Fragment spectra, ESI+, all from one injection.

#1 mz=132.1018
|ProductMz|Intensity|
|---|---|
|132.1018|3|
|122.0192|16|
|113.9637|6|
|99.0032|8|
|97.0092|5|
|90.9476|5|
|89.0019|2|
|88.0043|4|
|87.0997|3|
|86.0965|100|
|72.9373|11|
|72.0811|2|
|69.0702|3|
Ion C6H14NO2+, likely [M+H]+ of C6H13NO2; structure open. RT 15 s.
Candidates for C6H13NO2 [M+H]+, with the chance of each: Leucine, CC(C)CC(N)C(=O)O (29%); Isoleucine, CCC(C)C(N)C(=O)O (12%); Norleucine, CCCCC(N)C(=O)O (5%); other (54%)
Peaks: 132.1018 C6H14NO2+ (precursor); 86.0965 C5H12N+ (loss of CH2O2)

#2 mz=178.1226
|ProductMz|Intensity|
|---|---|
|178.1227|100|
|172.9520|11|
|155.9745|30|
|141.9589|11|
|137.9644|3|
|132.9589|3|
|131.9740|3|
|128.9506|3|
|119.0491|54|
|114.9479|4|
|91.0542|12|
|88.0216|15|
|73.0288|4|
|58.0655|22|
Composition C11H16NO+; not identified further. RT 72 s.
Candidates for C11H16NO [M]+, with the chance of each: trimethyl(phenacyl)azanium, C[N+](C)(C)CC(=O)c1ccccc1 (23%); (3-formylphenyl)methyl-trimethylazanium, C[N+](C)(C)Cc1cccc(C=O)c1 (18%); (2-formylphenyl)methyl-trimethylazanium, C[N+](C)(C)Cc1ccccc1C=O (17%); (4-formylphenyl)methyl-trimethylazanium, C[N+](C)(C)Cc1ccc(C=O)cc1 (4%); other (38%)
Peaks: 178.1227 C11H16NO+ (precursor); 119.0491 C8H7O+ (loss of C3H9N); 91.0542 C7H7+ (loss of C4H9NO); 58.0655 C3H8N+ (loss of C8H8O)

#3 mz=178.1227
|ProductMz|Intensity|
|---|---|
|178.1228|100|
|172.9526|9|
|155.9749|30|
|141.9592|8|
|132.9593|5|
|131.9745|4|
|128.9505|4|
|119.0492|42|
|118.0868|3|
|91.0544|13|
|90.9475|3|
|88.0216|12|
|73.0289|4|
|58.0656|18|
Composition C11H16NO+; not identified further. RT 105 s.
Candidates for C11H16NO [M]+, with the chance of each: trimethyl(phenacyl)azanium, C[N+](C)(C)CC(=O)c1ccccc1 (23%); (3-formylphenyl)methyl-trimethylazanium, C[N+](C)(C)Cc1cccc(C=O)c1 (18%); (2-formylphenyl)methyl-trimethylazanium, C[N+](C)(C)Cc1ccccc1C=O (17%); (4-formylphenyl)methyl-trimethylazanium, C[N+](C)(C)Cc1ccc(C=O)cc1 (4%); other (38%)
Peaks: 178.1228 C11H16NO+ (precursor); 119.0492 C8H7O+ (loss of C3H9N); 91.0544 C7H7+ (loss of C4H9NO); 58.0656 C3H8N+ (loss of C8H8O)

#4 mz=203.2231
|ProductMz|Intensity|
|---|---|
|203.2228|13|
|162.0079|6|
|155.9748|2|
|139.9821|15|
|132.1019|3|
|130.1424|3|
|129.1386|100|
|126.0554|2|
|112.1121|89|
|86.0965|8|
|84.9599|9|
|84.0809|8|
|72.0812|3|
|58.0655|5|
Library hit: Spermine; C10H26N4; [M+H]+; NCCCNCCCCNCCCN. RT 170 s.
Peaks: 203.2228 C10H27N4+ (precursor); 129.1386 C7H17N2+ (*CCCCNCCCN); 84.0809 C5H10N+ (loss of C5H17N3); 72.0812 C4H10N+ (loss of C6H17N3); 58.0655 C3H8N+ (loss of C7H19N3)

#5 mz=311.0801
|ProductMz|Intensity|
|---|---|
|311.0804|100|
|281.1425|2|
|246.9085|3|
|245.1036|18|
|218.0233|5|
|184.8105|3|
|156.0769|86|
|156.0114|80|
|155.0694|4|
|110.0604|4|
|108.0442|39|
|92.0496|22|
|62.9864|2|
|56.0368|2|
[M+H]+ of Sulfadimethoxine (C12H14N4O4S); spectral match. c1(NS(=O)(=O)c2ccc(N)cc2)cc(OC)nc(OC)n1 Could also be Sulfadoxine (COc1ncnc(NS(=O)(=O)c2ccc(N)cc2)c1OC). RT 214 s.
Peaks: 311.0804 C12H15N4O4S+ (precursor); 245.1036 C12H13N4O2+ (loss of H2O2S); 218.0233 C6H8N3O4S+ (loss of C6H7N); 156.0769 C6H10N3O2+ (loss of C6H5NO2S); 156.0114 C6H6NO2S+ (loss of C6H9N3O2); 110.0604 C6H8NO+; 108.0442 C6H6NO+; 92.0496 C6H6N+

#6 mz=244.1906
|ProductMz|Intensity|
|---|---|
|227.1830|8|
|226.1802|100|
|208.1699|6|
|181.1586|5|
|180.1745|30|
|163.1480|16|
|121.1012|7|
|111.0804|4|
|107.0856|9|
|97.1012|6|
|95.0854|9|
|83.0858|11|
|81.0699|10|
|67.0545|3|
Ion C13H26NO3+, likely [M+H]+ of C13H25NO3; structure open. Likely class: Fatty Acyls. RT 260 s.
Candidates for C13H25NO3 [M+H]+, with the chance of each: 13-amino-13-oxotridecanoic acid, NC(=O)CCCCCCCCCCCC(=O)O (in silico) (21%); other (79%)
Peaks: 226.1802 C13H24NO2+ (loss of H2O); 208.1699 C13H22NO+ (loss of 2 H2O); 181.1586 C12H21O+ (loss of CH5NO2); 180.1745 C12H22N+ (loss of CH2O2 + H2O); 163.1480 C12H19+ (loss of CH7NO3); 121.1012 C9H13+ (loss of C4H13NO3); 111.0804 C7H11O+ (loss of C6H15NO2); 107.0856 C8H11+ (loss of C5H15NO3); 97.1012 C7H13+ (loss of C6H13NO3); 95.0854 C7H11+ (loss of C6H15NO3); 83.0858 C6H11+ (loss of C7H15NO3); 81.0699 C6H9+ (loss of C7H17NO3)

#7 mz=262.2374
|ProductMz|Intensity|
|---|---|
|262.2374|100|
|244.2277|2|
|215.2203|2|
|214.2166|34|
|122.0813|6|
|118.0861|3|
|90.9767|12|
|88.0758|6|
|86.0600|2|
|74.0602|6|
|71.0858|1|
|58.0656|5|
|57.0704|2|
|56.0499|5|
Composition C14H32NO3+; not identified further. RT 261 s.
Candidates for C14H32NO3 [M]+, with the chance of each: CCCCCCCCCC[N+](O)(CCO)CCO (in silico) (15%); other (85%)
Peaks: 262.2374 C14H32NO3+ (precursor); 244.2277 C14H30NO2+ (loss of H2O); 214.2166 C13H28NO+ (loss of CH4O2); 122.0813 C4H12NO3+ (loss of C10H20); 118.0861 C5H12NO2+ (loss of C9H20O); 88.0758 C4H10NO+ (loss of C10H22O2); 86.0600 C4H8NO+ (loss of C10H24O2); 74.0602 C3H8NO+ (loss of C11H24O2); 58.0656 C3H8N+; 57.0704 C4H9+; 56.0499 C3H6N+

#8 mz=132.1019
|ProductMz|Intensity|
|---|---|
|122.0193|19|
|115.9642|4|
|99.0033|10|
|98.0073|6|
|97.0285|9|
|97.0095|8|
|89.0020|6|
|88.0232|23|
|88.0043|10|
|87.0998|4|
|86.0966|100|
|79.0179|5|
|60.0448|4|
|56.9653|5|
Ion C6H14NO2+, likely [M+H]+ of C6H13NO2; structure open. RT 274 s.
Candidates for C6H13NO2 [M+H]+, with the chance of each: Leucine, CC(C)CC(N)C(=O)O (50%); Isoleucine, CCC(C)C(N)C(=O)O (8%); Norleucine, CCCCC(N)C(=O)O (3%); other (39%)
Peaks: 86.0966 C5H12N+ (loss of CH2O2); 60.0448 C2H6NO+ (loss of C4H8O)

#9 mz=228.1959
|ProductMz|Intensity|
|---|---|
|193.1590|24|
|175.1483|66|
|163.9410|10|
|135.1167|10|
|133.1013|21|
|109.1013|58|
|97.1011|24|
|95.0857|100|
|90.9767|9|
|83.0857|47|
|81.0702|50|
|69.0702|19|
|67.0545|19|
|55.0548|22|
Composition C13H26NO2+; not identified further. RT 284 s.
Peaks: 193.1590 C13H21O+ (loss of H2O + NH3); 175.1483 C13H19+ (loss of 2 H2O + NH3); 135.1167 C10H15+ (loss of C3H11NO2); 133.1013 C10H13+ (loss of C3H13NO2); 109.1013 C8H13+ (loss of C5H13NO2); 97.1011 C7H13+ (loss of C6H13NO2); 95.0857 C7H11+ (loss of C6H15NO2); 83.0857 C6H11+ (loss of C7H15NO2); 81.0702 C6H9+ (loss of C7H17NO2); 69.0702 C5H9+ (loss of C8H17NO2); 67.0545 C5H7+ (loss of C8H19NO2); 55.0548 C4H7+ (loss of C9H19NO2)

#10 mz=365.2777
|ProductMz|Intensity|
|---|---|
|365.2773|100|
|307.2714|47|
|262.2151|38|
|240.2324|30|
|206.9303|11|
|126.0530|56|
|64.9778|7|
Lauramidopropyl betaine, CCCCCCCCCCCC(=O)NCCC[N+](C)(C)CC(=O)[O-] or a close isomer (C19H38N2O3, [M+Na]+). Likely class: Carboxylic acids and derivatives. RT 296 s.
Candidates for C19H38N2O3 [M+Na]+, with the chance of each: Lauramidopropyl betaine, CCCCCCCCCCCC(=O)NCCC[N+](C)(C)CC(=O)[O-] (94%); other (6%)
Peaks: 365.2773 C19H38N2NaO3+ (precursor); 307.2714 C17H36N2NaO+ (loss of C2H2O2); 262.2151 C15H29NNaO+ (loss of C4H9NO2); 240.2324 C15H30NO+ (loss of C4H8NNaO2); 126.0530 C4H9NNaO2+

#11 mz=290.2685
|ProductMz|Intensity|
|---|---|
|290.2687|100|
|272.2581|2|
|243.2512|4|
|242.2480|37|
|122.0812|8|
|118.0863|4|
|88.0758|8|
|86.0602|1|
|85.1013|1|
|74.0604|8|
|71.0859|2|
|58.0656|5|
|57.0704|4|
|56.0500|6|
Composition C16H36NO3+; not identified further. RT 302 s.
Peaks: 290.2687 C16H36NO3+ (precursor); 272.2581 C16H34NO2+ (loss of H2O); 242.2480 C15H32NO+ (loss of CH4O2); 122.0812 C4H12NO3+ (loss of C12H24); 118.0863 C5H12NO2+ (loss of C11H24O); 88.0758 C4H10NO+; 74.0604 C3H8NO+; 71.0859 C5H11+; 58.0656 C3H8N+; 57.0704 C4H9+; 56.0500 C3H6N+

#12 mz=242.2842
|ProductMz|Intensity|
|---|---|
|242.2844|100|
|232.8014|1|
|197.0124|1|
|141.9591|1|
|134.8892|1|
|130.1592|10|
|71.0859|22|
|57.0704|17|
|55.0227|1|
Composition C16H36N+; not identified further. RT 316 s.
Peaks: 242.2844 C16H36N+ (precursor); 130.1592 C8H20N+ (loss of C8H16); 71.0859 C5H11+ (loss of C11H25N); 57.0704 C4H9+ (loss of C12H27N)

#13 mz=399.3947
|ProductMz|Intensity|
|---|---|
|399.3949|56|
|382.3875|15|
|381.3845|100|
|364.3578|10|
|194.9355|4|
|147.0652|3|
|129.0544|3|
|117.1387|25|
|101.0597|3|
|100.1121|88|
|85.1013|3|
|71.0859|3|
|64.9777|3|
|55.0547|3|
Composition C24H51N2O2+; not identified further. RT 326 s.
Peaks: 399.3949 C24H51N2O2+ (precursor); 381.3845 C24H49N2O+ (loss of H2O); 364.3578 C24H46NO+ (loss of H2O + NH3); 117.1387 C6H17N2+; 100.1121 C6H14N+

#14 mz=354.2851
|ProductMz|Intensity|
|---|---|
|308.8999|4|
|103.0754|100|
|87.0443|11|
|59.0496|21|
Ion C17H40NO6+, likely [M+NH4]+ of C17H36O6; structure open. RT 335 s.
Candidates for C17H36O6 [M+NH4]+, with the chance of each: CCCCOCCOCCOCOCCOCCOCCCC (39%); other (61%)
Peaks: 103.0754 C5H11O2+; 87.0443 C4H7O2+; 59.0496 C3H7O+

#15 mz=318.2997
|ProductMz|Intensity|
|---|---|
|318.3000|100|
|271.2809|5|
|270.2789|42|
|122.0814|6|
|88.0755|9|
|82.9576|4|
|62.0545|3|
Composition C18H40NO3+; not identified further. RT 339 s.
Candidates for C18H39NO3 [M+H]+, with the chance of each: N,N-bis(2-hydroxyethyl)tetradecan-1-amine oxide, CCCCCCCCCCCCCC[N+]([O-])(CCO)CCO (27%); other (73%)
Peaks: 318.3000 C18H40NO3+ (precursor); 270.2789 C17H36NO+ (loss of CH4O2); 122.0814 C4H12NO3+ (loss of C14H28); 88.0755 C4H10NO+

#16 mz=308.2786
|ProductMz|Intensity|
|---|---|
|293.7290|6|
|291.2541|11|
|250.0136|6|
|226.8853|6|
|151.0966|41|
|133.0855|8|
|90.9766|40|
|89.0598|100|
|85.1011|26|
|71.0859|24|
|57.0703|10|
Ion C16H38NO4+, likely [M+NH4]+ of C16H34O4; structure open. RT 372 s.
Candidates for C16H34O4 [M+NH4]+, with the chance of each: 2-[2-(2-decoxyethoxy)ethoxy]ethanol, CCCCCCCCCCOCCOCCOCCO (49%); 2-[2-[2-(8-methylnonoxy)ethoxy]ethoxy]ethanol, CC(C)CCCCCCCOCCOCCOCCO (14%); 2-[2-[2-(3-methylnonoxy)ethoxy]ethoxy]ethanol, CCCCCCC(C)CCOCCOCCOCCO (6%); 2-[2-[2-(7-methylnonoxy)ethoxy]ethoxy]ethanol, CCC(C)CCCCCCOCCOCCOCCO (4%); other (27%)
Peaks: 291.2541 C16H35O4+ (loss of NH3); 151.0966 C6H15O4+ (loss of C10H23N); 85.1011 C6H13+; 71.0859 C5H11+; 57.0703 C4H9+

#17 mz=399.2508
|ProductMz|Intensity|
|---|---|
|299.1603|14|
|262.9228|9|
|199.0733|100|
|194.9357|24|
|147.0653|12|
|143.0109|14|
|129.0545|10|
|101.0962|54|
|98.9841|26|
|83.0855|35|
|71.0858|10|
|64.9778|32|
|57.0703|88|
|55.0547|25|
Composition C18H40O7P+; not identified further. Likely class: Organic phosphoric acids and derivatives. RT 383 s.
Peaks: 199.0733 C6H16O5P+; 147.0653 C6H11O4+; 143.0109 C2H8O5P+; 129.0545 C6H9O3+; 101.0962 C6H13O+; 98.9841 H4O4P+; 83.0855 C6H11+; 71.0858 C5H11+; 57.0703 C4H9+; 55.0547 C4H7+

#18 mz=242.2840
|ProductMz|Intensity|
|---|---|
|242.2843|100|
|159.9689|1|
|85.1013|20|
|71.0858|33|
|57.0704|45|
Composition C16H36N+; not identified further. Likely class: Organonitrogen compounds. RT 384 s.
Peaks: 242.2843 C16H36N+ (precursor); 85.1013 C6H13+ (loss of C10H23N); 71.0858 C5H11+ (loss of C11H25N); 57.0704 C4H9+ (loss of C12H27N)

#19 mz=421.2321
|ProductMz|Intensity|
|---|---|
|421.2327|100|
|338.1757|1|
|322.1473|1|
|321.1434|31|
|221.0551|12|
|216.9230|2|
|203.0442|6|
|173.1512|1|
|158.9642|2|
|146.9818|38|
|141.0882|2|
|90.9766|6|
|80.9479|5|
Ion C18H39NaO7P+, likely [M+Na]+ of C18H39O7P; structure open. Likely class: Organic phosphoric acids and derivatives. RT 384 s.
Candidates for C18H39O7P [M+Na]+, with the chance of each: Tri(butoxyethyl)phosphate, CCCCOCCOP(=O)(OCCOCCCC)OCCOCCCC (17%); other (83%)
Peaks: 421.2327 C18H39NaO7P+ (precursor); 321.1434 C12H27NaO6P+ (loss of C6H12O); 221.0551 C6H15NaO5P+; 203.0442 C6H13NaO4P+; 146.9818 C2H5NaO4P+; 141.0882 C6H14NaO2+

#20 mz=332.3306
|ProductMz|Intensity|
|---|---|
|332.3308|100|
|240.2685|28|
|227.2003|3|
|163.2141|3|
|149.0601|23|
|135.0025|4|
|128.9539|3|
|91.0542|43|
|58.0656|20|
Benzyl-dimethyl-tetradecylammonium, CCCCCCCCCCCCCC[N+](C)(C)Cc1ccccc1 or a close isomer (C23H42N, [M]+). RT 398 s.
Candidates for C23H42N [M]+, with the chance of each: Benzyl-dimethyl-tetradecylammonium, CCCCCCCCCCCCCC[N+](C)(C)Cc1ccccc1 (93%); other (7%)
Peaks: 332.3308 C23H42N+ (precursor); 240.2685 C16H34N+ (loss of C7H8); 91.0542 C7H7+; 58.0656 C3H8N+

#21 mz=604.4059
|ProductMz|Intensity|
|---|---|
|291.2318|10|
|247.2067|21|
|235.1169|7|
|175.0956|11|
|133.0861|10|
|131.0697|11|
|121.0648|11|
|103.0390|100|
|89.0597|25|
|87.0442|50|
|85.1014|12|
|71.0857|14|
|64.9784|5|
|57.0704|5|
Ion C31H58NO10+, likely [M+NH4]+ of C31H54O10; structure open. RT 404 s.
Candidates for C31H54O10 [M+NH4]+, with the chance of each: CCCCCCCCCc1ccc(OCCOCCOCCOCCOCCOCCOCCOCC(=O)O)cc1 (50%); CCC(C)CCC(CC)c1ccc(OCCOCCOCCOCCOCCOCCOCCOCC(=O)O)cc1 (7%); other (43%)
Peaks: 291.2318 C19H31O2+; 247.2067 C17H27O+; 235.1169 C10H19O6+; 133.0861 C6H13O3+; 131.0697 C6H11O3+; 121.0648 C8H9O+; 103.0390 C4H7O3+; 89.0597 C4H9O2+; 87.0442 C4H7O2+; 85.1014 C6H13+; 71.0857 C5H11+; 57.0704 C4H9+

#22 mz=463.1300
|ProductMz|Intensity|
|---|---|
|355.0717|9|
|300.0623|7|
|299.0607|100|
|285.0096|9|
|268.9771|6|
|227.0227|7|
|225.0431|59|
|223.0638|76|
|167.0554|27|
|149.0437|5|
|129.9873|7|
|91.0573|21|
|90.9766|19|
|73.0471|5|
Composition C23H22F3N2O3S+; not identified further. RT 443 s.
Peaks: 299.0607 C16H13NO3S+•; 149.0437 C6H10FOS+; 91.0573 C4H11S+

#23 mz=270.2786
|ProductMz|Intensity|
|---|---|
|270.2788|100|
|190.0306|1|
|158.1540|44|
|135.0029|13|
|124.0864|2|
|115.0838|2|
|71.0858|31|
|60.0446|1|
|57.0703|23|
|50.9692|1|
Ion C17H36NO+, likely [M+H]+ of C17H35NO; structure open. RT 459 s.
Candidates for C17H35NO [M+H]+, with the chance of each: N,N-bis(2-ethylhexyl)formamide, CCCCC(CC)CN(C=O)CC(CC)CCCC (24%); N-octylnonanamide, CCCCCCCCNC(=O)CCCCCCCC (6%); N,N-dioctylformamide, CCCCCCCCN(C=O)CCCCCCCC (4%); other (66%)
Peaks: 270.2788 C17H36NO+ (precursor); 158.1540 C9H20NO+ (loss of C8H16); 71.0858 C5H11+ (loss of C12H25NO); 57.0703 C4H9+

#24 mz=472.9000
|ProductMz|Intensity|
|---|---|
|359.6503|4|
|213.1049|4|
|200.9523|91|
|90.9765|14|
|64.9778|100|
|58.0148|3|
Not annotated. RT 462 s.

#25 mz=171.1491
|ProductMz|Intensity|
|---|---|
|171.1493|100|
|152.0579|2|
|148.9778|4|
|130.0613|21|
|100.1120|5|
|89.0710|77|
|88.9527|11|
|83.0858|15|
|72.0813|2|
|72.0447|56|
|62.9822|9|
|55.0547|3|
Ion C9H19N2O+, likely [M+H]+ of C9H18N2O; structure open. RT 486 s.
Peaks: 171.1493 C9H19N2O+ (precursor); 100.1120 C6H14N+ (loss of C3H5NO); 89.0710 C3H9N2O+ (loss of C6H10); 83.0858 C6H11+ (loss of C3H8N2O); 72.0447 C3H6NO+ (loss of C6H13N); 55.0547 C4H7+ (loss of C5H12N2O)

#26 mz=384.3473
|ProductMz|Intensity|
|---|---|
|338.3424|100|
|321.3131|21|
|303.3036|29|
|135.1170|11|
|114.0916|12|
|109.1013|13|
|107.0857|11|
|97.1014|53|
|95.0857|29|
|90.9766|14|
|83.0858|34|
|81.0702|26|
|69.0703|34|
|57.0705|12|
Ion C23H46NO3+, likely [M+H]+ of C23H45NO3; structure open. RT 493 s.
Peaks: 338.3424 C22H44NO+ (loss of CH2O2); 135.1170 C10H15+; 114.0916 C6H12NO+; 109.1013 C8H13+; 107.0857 C8H11+; 97.1014 C7H13+; 95.0857 C7H11+; 83.0858 C6H11+; 81.0702 C6H9+; 69.0703 C5H9+; 57.0705 C4H9+

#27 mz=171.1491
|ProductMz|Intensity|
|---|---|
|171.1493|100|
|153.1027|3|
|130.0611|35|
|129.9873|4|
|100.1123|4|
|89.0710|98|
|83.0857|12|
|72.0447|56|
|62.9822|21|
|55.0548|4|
Ion C9H19N2O+, likely [M+H]+ of C9H18N2O; structure open. RT 516 s.
Peaks: 171.1493 C9H19N2O+ (precursor); 100.1123 C6H14N+ (loss of C3H5NO); 89.0710 C3H9N2O+ (loss of C6H10); 83.0857 C6H11+ (loss of C3H8N2O); 72.0447 C3H6NO+ (loss of C6H13N); 55.0548 C4H7+ (loss of C5H12N2O)

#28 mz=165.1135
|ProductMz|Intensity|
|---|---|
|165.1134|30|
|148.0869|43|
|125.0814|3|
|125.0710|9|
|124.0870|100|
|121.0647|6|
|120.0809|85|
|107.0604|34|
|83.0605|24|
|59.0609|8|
Composition C8H13N4+; not identified further. RT 535 s.
Peaks: 165.1134 C8H13N4+ (precursor); 148.0869 C8H10N3+ (loss of NH3); 124.0870 C6H10N3+ (loss of C2H3N); 107.0604 C6H7N2+ (loss of C2H6N2); 83.0605 C4H7N2+ (loss of C4H6N2); 59.0609 C2H7N2+ (loss of C6H6N2)

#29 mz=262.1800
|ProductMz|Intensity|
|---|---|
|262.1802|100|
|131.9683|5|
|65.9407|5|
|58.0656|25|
Composition C16H24NO2+; not identified further. RT 541 s.
Candidates for C16H25NO3 [M+H-H2O]+, with the chance of each: Axomadol, COc1cccc(C2(O)CC(O)CCC2CN(C)C)c1 (30%); other (70%)
Peaks: 262.1802 C16H24NO2+ (precursor); 58.0656 C3H8N+

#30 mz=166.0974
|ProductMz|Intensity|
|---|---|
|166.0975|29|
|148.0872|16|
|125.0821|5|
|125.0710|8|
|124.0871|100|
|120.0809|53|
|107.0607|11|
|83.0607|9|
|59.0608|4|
Composition C8H12N3O+; not identified further. RT 561 s.
Peaks: 166.0975 C8H12N3O+ (precursor); 148.0872 C8H10N3+ (loss of H2O); 125.0710 C6H9N2O+ (loss of C2H3N); 124.0871 C6H10N3+ (loss of C2H2O); 107.0607 C6H7N2+ (loss of C2H5NO); 83.0607 C4H7N2+ (loss of C4H5NO); 59.0608 C2H7N2+ (loss of C6H5NO)

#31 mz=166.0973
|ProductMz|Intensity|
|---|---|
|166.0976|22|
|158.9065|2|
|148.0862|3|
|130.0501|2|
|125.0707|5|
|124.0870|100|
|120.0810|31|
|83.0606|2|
Ion C8H12N3O+, likely [M+H]+ of C8H11N3O; structure open. RT 668 s.
Peaks: 166.0976 C8H12N3O+ (precursor); 125.0707 C6H9N2O+ (loss of C2H3N); 124.0870 C6H10N3+ (loss of C2H2O)

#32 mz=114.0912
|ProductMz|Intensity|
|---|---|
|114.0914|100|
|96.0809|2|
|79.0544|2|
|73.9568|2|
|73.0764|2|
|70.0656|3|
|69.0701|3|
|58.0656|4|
Composition C6H12NO+; not identified further. RT 678 s.
Peaks: 114.0914 C6H12NO+ (precursor); 96.0809 C6H10N+ (loss of H2O); 79.0544 C6H7+ (loss of H2O + NH3); 70.0656 C4H8N+ (loss of C2H4O); 69.0701 C5H9+ (loss of CH3NO); 58.0656 C3H8N+ (loss of C3H4O)

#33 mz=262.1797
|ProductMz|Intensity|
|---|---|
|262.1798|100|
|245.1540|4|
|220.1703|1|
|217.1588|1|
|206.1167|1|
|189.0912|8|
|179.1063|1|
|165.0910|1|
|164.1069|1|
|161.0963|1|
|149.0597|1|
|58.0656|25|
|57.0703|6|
Composition C16H24NO2+; not identified further. RT 705 s.
Peaks: 262.1798 C16H24NO2+ (precursor); 245.1540 C16H21O2+ (loss of NH3); 206.1167 C12H16NO2+ (loss of C4H8); 189.0912 C12H13O2+ (loss of C4H11N); 58.0656 C3H8N+; 57.0703 C4H9+

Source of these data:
Acquired on: Q Exactive
Method: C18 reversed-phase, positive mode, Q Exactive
Run type: blank
Study: SEED - Hyperbaric
Accession: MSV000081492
